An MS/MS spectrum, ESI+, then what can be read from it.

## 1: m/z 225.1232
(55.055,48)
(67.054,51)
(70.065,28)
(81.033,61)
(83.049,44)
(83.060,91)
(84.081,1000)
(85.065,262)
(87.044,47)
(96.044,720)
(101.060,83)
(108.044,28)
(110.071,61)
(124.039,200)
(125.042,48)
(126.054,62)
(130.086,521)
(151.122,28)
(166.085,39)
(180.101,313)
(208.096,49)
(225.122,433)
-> C11H17N2O3+; most likely C11H16N2O3 as [M+H]+. No structure assigned. (p = 0.79). RT = 0.3 min.
Ranked candidates for C11H16N2O3 [M+H]+: NC(CCCCN=Cc1ccco1)C(=O)O (in silico), p=0.17 | 6-amino-2-(2-methylidene-5-oxopyrrol-1-yl)hexanoic acid, C=C1C=CC(=O)N1C(CCCCN)C(=O)O, p=0.04 | none of these, p=0.79
Annotated peaks: 55.055 = C4H7+ | 67.054 = C5H7+ | 81.033 = C5H5O+ | 83.049 = C5H7O+ | 83.060 = C4H7N2+ | 84.081 = C5H10N+ | 85.065 = C5H9O+ | 87.044 = C4H7O2+ | 96.044 = C5H6NO+ | 101.060 = C5H9O2+ | 124.039 = C6H6NO2+ | 126.054 = C6H8NO2+ (C5H9NO lost) | 130.086 = C6H12NO2+ (C5H5NO lost) | 180.101 = C10H14NO2+ (CH3NO lost) | 208.096 = C11H14NO3+ (NH3 lost) | 225.122 = C11H17N2O3+ (precursor)

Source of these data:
Sample origin: Rattus
Mass spectrometer: Q Exactive
Study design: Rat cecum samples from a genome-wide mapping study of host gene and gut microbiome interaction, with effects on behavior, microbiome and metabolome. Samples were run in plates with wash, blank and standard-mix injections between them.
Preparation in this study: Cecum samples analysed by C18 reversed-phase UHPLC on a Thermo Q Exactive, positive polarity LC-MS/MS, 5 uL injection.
Material: cecum
Method: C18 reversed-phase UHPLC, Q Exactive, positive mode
Dataset: SEED - Rat Cecum
Repository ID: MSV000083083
